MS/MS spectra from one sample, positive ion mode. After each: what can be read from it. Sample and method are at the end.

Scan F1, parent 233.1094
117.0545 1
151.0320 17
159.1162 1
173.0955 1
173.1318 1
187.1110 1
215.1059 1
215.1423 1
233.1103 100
Likely formula C13H16N2S ([M+H]+, ion C13H17N2S+). Retention 9.9 min.
Peaks:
151.0320: C7H7N2S+ (C6H10 lost)
173.1318: C13H17+ (N2S lost)
233.1103: precursor
Chance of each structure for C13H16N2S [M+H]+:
N-Cyclohexyl-1,3-benzothiazol-2-amine, c1ccc2sc(NC3CCCCC3)nc2c1 33%
something else 67%

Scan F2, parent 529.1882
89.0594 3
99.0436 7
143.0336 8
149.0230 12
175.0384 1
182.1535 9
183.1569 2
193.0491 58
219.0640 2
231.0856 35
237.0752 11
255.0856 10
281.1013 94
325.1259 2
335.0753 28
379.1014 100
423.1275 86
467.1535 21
Best ion formula, uncertain: C24H33O13+. Retention 9.9 min.
Peaks:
99.0436: C5H7O2+
143.0336: C6H7O4+
149.0230: C8H5O3+
193.0491: C10H9O4+
231.0856: C10H15O6+
237.0752: C12H13O5+
255.0856: C12H15O6+
281.1013: C14H17O6+
335.0753: C16H15O8+
379.1014: C18H19O9+
423.1275: C20H23O10+
467.1535: C22H27O11+ (C2H6O2 lost)

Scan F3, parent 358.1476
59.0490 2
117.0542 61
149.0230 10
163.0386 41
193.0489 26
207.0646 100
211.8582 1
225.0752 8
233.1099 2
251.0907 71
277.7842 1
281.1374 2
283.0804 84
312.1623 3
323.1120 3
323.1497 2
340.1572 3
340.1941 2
Likely formula C16H20O8 ([M+NH4]+, ion C16H24NO8+). Likely class: Benzene and substituted derivatives. Retention 10.0 min.
Peaks:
117.0542: C5H9O3+
149.0230: C8H5O3+
163.0386: C9H7O3+
193.0489: C10H9O4+
207.0646: C11H11O4+
225.0752: C11H13O5+
251.0907: C13H15O5+
283.0804: C13H15O7+ (C3H9NO lost)

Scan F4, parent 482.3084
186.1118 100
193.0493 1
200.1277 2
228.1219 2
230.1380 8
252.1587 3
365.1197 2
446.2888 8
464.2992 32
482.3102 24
The ion is C26H44NO7+. Retention 10.2 min.
Peaks:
186.1118: C9H16NO3+
230.1380: C11H20NO4+
446.2888: C26H40NO5+ (2 H2O lost)
464.2992: C26H42NO6+ (H2O lost)
482.3102: precursor

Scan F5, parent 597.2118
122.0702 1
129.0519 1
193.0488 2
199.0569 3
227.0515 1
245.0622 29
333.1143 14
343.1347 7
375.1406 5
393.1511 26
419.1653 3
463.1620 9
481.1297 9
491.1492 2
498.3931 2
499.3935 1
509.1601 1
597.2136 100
Likely formula C26H38O14 ([M+Na]+, ion C26H38NaO14+). Retention 10.3 min.
Peaks:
193.0488: C10H9O4+
199.0569: C7H12NaO5+
227.0515: C8H12NaO6+
245.0622: C8H14NaO7+
333.1143: C12H22NaO9+
343.1347: C14H24NaO8+
375.1406: C18H24NaO7+
393.1511: C18H26NaO8+
419.1653: C20H28NaO8+
481.1297: C20H26NaO12+
491.1492: C22H28NaO11+
597.2136: precursor

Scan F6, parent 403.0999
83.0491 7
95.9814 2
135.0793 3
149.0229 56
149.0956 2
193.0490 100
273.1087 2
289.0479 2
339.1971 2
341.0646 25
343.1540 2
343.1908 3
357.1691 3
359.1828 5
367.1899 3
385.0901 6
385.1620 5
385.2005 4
Likely formula C20H18O9 ([M+H]+, ion C20H19O9+). Retention 10.8 min.
Peaks:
83.0491: C5H7O+
149.0229: C8H5O3+
193.0490: C10H9O4+
341.0646: C18H13O7+ (C2H6O2 lost)
385.0901: C20H17O8+ (H2O lost)
Chance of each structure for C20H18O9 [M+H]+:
O=C(O)c1ccc(C(=O)OCCOC(=O)c2ccc(C(=O)OCCO)cc2)cc1 25%
O=C(O)c1ccccc1C(=O)OCCOCCOC(=O)c1ccccc1C(=O)O 5%
O=C(O)c1ccccc1C(=O)OCCOC(=O)c1ccccc1C(=O)OCCO (in silico) 3%
something else 67%

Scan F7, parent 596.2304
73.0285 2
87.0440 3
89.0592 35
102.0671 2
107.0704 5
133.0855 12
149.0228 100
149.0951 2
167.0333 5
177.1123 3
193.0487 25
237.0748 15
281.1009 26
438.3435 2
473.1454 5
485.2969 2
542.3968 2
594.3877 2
Likely formula C28H34O13 ([M+NH4]+, ion C28H38NO13+). Retention 11.1 min.
Peaks:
89.0592: C4H9O2+
107.0704: C4H11O3+
133.0855: C6H13O3+
149.0228: C8H5O3+
167.0333: C8H7O4+
193.0487: C10H9O4+
237.0748: C12H13O5+
281.1009: C14H17O6+
Chance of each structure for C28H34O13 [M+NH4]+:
O=C(OCCOCCO)c1ccccc1C(=O)OCCOCCOC(=O)c1ccccc1C(=O)OCCOCCO 27%
something else 73%

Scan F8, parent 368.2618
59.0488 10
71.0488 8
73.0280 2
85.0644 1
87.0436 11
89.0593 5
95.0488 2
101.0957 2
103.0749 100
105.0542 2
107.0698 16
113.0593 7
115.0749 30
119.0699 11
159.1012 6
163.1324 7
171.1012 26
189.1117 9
Likely formula C17H34O7 ([M+NH4]+, ion C17H38NO7+). Likely class: Organooxygen compounds. Retention 11.2 min.
Peaks:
59.0488: C3H7O+
71.0488: C4H7O+
87.0436: C4H7O2+
89.0593: C4H9O2+
103.0749: C5H11O2+
107.0698: C4H11O3+
113.0593: C6H9O2+
115.0749: C6H11O2+
119.0699: C5H11O3+
159.1012: C8H15O3+
163.1324: C8H19O3+
171.1012: C9H15O3+
189.1117: C9H17O4+

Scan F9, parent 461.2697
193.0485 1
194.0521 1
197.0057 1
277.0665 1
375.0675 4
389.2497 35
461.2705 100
Likely formula C21H42O9 ([M+Na]+, ion C21H42NaO9+). Likely class: Carboxylic acids and derivatives. Retention 11.3 min.
Peaks:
389.2497: C18H38NaO7+ (C3H4O2 lost)
461.2705: precursor
Chance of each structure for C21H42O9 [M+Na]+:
CCCCCCOCCOCCOCCOCCOCCOCCOCCC(=O)O 46%
CC(O)COC(C)COC(C)COC(C)COC(C)COC(C)COCCC(=O)O 3%
something else 51%

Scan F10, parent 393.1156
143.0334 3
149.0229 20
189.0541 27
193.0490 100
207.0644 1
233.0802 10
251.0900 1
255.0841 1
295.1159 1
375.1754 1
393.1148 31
Best ion formula, uncertain: C19H21O9+. Retention 11.4 min.
Peaks:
149.0229: C8H5O3+
189.0541: C11H9O3+
193.0490: C10H9O4+
233.0802: C13H13O4+
393.1148: precursor

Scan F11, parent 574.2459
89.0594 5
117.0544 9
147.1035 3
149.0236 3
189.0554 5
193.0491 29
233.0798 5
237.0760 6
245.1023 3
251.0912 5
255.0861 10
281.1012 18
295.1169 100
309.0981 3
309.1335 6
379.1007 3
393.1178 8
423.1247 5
Likely formula C26H36O13 ([M+NH4]+, ion C26H40NO13+). Retention 11.4 min.
Peaks:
89.0594: C4H9O2+
117.0544: C5H9O3+
193.0491: C10H9O4+
233.0798: C13H13O4+
251.0912: C13H15O5+
255.0861: C12H15O6+
281.1012: C14H17O6+
295.1169: C15H19O6+

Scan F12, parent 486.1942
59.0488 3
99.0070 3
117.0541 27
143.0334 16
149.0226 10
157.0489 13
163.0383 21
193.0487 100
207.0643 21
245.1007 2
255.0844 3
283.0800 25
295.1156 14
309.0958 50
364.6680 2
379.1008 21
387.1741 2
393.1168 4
Likely formula C22H28O11 ([M+NH4]+, ion C22H32NO11+). Retention 11.5 min.
Peaks:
117.0541: C5H9O3+
143.0334: C6H7O4+
149.0226: C8H5O3+
157.0489: C7H9O4+
163.0383: C9H7O3+
193.0487: C10H9O4+
207.0643: C11H11O4+
283.0800: C13H15O7+
295.1156: C15H19O6+
309.0958: C15H17O7+
393.1168: C19H21O9+ (C3H11NO2 lost)

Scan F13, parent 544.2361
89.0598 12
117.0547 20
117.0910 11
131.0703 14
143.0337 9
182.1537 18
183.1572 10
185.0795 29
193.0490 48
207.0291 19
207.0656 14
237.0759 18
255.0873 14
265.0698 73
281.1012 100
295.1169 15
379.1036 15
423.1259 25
Likely formula C25H34O12 ([M+NH4]+, ion C25H38NO12+). Retention 11.8 min.
Peaks:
89.0598: C4H9O2+
117.0547: C5H9O3+
117.0910: C6H13O2+
131.0703: C6H11O3+
143.0337: C6H7O4+
182.1537: C11H20NO+
185.0795: C9H13O4+
193.0490: C10H9O4+
255.0873: C15H13NO3+•
265.0698: C13H13O6+
281.1012: C14H17O6+
295.1169: C15H19O6+

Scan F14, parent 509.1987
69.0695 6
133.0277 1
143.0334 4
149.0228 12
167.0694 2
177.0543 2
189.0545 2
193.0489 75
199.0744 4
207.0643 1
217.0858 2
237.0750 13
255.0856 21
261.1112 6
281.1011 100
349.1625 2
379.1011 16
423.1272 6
The ion is C25H33O11+. Retention 11.8 min.
Peaks:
69.0695: C5H9+
149.0228: C8H5O3+
193.0489: C10H9O4+
237.0750: C12H13O5+
255.0856: C12H15O6+
261.1112: C15H17O4+
281.1011: C14H17O6+
379.1011: C18H19O9+
423.1272: C20H23O10+ (C5H10O lost)

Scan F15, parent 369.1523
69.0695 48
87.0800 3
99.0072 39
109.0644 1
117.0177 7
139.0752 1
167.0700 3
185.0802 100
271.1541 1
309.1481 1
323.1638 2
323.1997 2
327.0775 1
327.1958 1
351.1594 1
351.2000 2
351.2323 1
The ion is C18H25O8+. Retention 11.9 min.
Peaks:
69.0695: C5H9+
99.0072: C4H3O3+
117.0177: C4H5O4+
185.0802: C9H13O4+

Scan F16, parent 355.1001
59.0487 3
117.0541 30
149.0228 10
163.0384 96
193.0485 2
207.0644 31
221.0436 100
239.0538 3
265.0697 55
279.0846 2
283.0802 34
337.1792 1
The ion is C16H19O9+. Retention 12.1 min.
Peaks:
117.0541: C5H9O3+
149.0228: C8H5O3+
163.0384: C9H7O3+
207.0644: C11H11O4+
221.0436: C11H9O5+
265.0697: C13H13O6+ (C3H6O3 lost)
283.0802: C13H15O7+ (C3H4O2 lost)

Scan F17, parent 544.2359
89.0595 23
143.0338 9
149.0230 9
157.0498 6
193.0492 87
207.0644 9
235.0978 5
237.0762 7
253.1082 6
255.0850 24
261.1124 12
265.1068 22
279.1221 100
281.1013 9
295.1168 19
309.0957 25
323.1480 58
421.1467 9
Likely formula C25H34O12 ([M+NH4]+, ion C25H38NO12+). Retention 12.2 min.
Peaks:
89.0595: C4H9O2+
143.0338: C6H7O4+
149.0230: C8H5O3+
157.0498: C7H9O4+
193.0492: C10H9O4+
207.0644: C11H11O4+
255.0850: C12H15O6+
265.1068: C14H17O5+
279.1221: C15H19O5+
281.1013: C14H17O6+
295.1168: C15H19O6+
309.0957: C15H17O7+
323.1480: C17H23O6+

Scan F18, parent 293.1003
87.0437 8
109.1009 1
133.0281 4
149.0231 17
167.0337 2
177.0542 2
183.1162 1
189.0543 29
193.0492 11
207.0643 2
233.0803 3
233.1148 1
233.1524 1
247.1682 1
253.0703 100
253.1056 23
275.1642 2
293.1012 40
The ion is C15H17O6+. Retention 12.3 min.
Peaks:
87.0437: C4H7O2+
133.0281: C8H5O2+
149.0231: C8H5O3+
189.0543: C11H9O3+
193.0492: C10H9O4+
253.0703: C12H13O6+ (C3H4 lost)
293.1012: precursor

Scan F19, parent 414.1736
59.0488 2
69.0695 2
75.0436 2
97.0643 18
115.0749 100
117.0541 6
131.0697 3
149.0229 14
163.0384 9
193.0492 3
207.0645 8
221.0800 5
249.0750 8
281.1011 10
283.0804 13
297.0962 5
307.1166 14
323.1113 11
Likely formula C19H24O9 ([M+NH4]+, ion C19H28NO9+). Likely class: Benzene and substituted derivatives. Retention 12.5 min.
Peaks:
97.0643: C6H9O+
115.0749: C6H11O2+
117.0541: C5H9O3+
149.0229: C8H5O3+
163.0384: C9H7O3+
207.0645: C11H11O4+
221.0800: C12H13O4+
249.0750: C13H13O5+
281.1011: C14H17O6+
283.0804: C13H15O7+
297.0962: C14H17O7+
307.1166: C16H19O6+
323.1113: C16H19O7+ (C3H9NO2 lost)

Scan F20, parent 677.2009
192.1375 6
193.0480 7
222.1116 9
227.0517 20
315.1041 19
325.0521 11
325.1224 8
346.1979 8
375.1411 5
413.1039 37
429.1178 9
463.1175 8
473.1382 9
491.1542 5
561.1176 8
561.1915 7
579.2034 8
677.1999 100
Likely formula C30H38O16 ([M+Na]+, ion C30H38NaO16+). Retention 12.9 min.
Peaks:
193.0480: C10H9O4+
227.0517: C8H12NaO6+
315.1041: C12H20NaO8+
325.0521: C12H14NaO9+
413.1039: C16H22NaO11+
429.1178: C22H21O9+
491.1542: C24H27O11+
561.1176: C24H26NaO14+
561.1915: C26H34NaO12+
677.1999: precursor

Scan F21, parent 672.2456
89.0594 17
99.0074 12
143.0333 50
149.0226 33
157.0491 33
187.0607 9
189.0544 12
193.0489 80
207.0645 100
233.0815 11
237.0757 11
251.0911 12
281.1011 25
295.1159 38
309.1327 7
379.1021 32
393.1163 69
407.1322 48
Likely formula C30H38O16 ([M+NH4]+, ion C30H42NO16+). Retention 12.9 min.
Peaks:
89.0594: C4H9O2+
99.0074: C4H3O3+
143.0333: C6H7O4+
149.0226: C8H5O3+
157.0491: C7H9O4+
189.0544: C11H9O3+
193.0489: C10H9O4+
207.0645: C11H11O4+
237.0757: C12H13O5+
251.0911: C13H15O5+
281.1011: C14H17O6+
295.1159: C15H19O6+
309.1327: C16H21O6+
379.1021: C18H19O9+
393.1163: C19H21O9+
407.1322: C20H23O9+

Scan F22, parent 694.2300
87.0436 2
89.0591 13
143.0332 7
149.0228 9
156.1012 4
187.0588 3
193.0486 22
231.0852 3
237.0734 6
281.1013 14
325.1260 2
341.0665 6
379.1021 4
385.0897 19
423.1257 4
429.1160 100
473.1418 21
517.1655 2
Likely formula C32H36O16 ([M+NH4]+, ion C32H40NO16+). Likely class: Carboxylic acids and derivatives. Retention 12.9 min.
Peaks:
89.0591: C4H9O2+
143.0332: C6H7O4+
149.0228: C8H5O3+
193.0486: C10H9O4+
281.1013: C14H17O6+
385.0897: C20H17O8+
423.1257: C20H23O10+
429.1160: C22H21O9+
473.1418: C24H25O10+

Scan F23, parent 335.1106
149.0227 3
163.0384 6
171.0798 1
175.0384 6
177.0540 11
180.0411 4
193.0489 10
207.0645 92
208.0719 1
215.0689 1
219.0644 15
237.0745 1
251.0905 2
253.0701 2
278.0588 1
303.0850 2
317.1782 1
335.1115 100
The ion is C17H19O7+. Retention 13.0 min.
Peaks:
163.0384: C9H7O3+
175.0384: C10H7O3+
177.0540: C10H9O3+
193.0489: C10H9O4+
207.0645: C11H11O4+
219.0644: C12H11O4+
335.1115: precursor

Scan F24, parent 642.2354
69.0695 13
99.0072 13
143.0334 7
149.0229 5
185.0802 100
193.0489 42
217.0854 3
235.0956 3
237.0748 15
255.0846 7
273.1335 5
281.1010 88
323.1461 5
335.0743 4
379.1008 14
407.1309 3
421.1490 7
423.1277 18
Likely formula C29H36O15 ([M+NH4]+, ion C29H40NO15+). Likely class: Carboxylic acids and derivatives. Retention 13.6 min.
Peaks:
69.0695: C5H9+
99.0072: C4H3O3+
143.0334: C6H7O4+
149.0229: C8H5O3+
185.0802: C9H13O4+
193.0489: C10H9O4+
237.0748: C12H13O5+
255.0846: C12H15O6+
281.1010: C14H17O6+
379.1008: C18H19O9+
421.1490: C21H25O9+
423.1277: C20H23O10+

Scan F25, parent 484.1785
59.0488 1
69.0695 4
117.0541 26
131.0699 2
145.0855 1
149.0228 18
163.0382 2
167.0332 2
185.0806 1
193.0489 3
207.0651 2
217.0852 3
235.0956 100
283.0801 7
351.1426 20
Best ion formula, uncertain: C22H30NO11+. Retention 13.7 min.
Peaks:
69.0695: C5H9+
117.0541: C5H9O3+
149.0228: C8H5O3+
235.0956: C13H15O4+
283.0801: C13H15O7+
351.1426: C18H23O7+

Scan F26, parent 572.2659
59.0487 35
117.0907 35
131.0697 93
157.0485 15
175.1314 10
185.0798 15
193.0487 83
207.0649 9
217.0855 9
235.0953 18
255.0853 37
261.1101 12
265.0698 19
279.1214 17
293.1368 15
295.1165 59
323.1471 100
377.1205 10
Likely formula C27H38O12 ([M+NH4]+, ion C27H42NO12+). Retention 13.8 min.
Peaks:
59.0487: C3H7O+
117.0907: C6H13O2+
131.0697: C6H11O3+
157.0485: C7H9O4+
175.1314: C9H19O3+
185.0798: C9H13O4+
193.0487: C10H9O4+
207.0649: C11H11O4+
217.0855: C13H13O3+
235.0953: C13H15O4+
255.0853: C12H15O6+
265.0698: C13H13O6+
279.1214: C15H19O5+
293.1368: C16H21O5+
295.1165: C15H19O6+
323.1471: C17H23O6+

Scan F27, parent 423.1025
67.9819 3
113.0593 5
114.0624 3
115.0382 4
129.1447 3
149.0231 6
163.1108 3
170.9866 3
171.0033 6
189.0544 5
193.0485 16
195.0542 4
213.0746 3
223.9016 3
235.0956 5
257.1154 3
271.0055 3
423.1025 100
The ion is C21H20NaO8+. Retention 14.0 min.
Peaks:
113.0593: C6H9O2+
115.0382: C5H7O3+
149.0231: C8H5O3+
163.1108: C11H15O+
189.0544: C11H9O3+
193.0485: C10H9O4+
213.0746: C10H13O5+
235.0956: C13H15O4+
257.1154: C16H17O3+
423.1025: precursor

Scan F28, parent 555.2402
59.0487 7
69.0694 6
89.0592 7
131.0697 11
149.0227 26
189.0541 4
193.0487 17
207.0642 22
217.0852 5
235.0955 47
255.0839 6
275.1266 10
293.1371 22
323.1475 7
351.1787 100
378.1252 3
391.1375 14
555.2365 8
The ion is best explained as C27H39O12+. Retention 14.1 min.
Peaks:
59.0487: C3H7O+
69.0694: C5H9+
89.0592: C4H9O2+
131.0697: C6H11O3+
149.0227: C8H5O3+
193.0487: C10H9O4+
207.0642: C11H11O4+
217.0852: C13H13O3+
235.0955: C13H15O4+
275.1266: C16H19O4+
293.1371: C16H21O5+
323.1475: C17H23O6+
351.1787: C19H27O6+
391.1375: C20H23O8+
555.2365: precursor

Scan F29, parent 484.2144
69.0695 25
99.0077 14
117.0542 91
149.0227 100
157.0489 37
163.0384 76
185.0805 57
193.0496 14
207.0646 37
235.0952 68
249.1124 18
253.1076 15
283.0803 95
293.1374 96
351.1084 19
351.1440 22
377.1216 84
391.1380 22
The ion is C23H34NO10+. Retention 14.6 min.
Peaks:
69.0695: C5H9+
99.0077: C4H3O3+
117.0542: C5H9O3+
149.0227: C8H5O3+
157.0489: C7H9O4+
163.0384: C9H7O3+
185.0805: C9H13O4+
193.0496: C10H9O4+
207.0646: C11H11O4+
235.0952: C13H15O4+
283.0803: C13H15O7+
293.1374: C16H21O5+
351.1084: C20H17NO5+•
351.1440: C21H21NO4+•
391.1380: C20H23O8+ (C3H11NO2 lost)

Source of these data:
Source given for the study: environmental samples
Mass spectrometer: LTQ Orbitrap Elite
Extract: solid phase extraction, PPL 200 mg
Material: bulk seawater dissolved organic matter
Dataset: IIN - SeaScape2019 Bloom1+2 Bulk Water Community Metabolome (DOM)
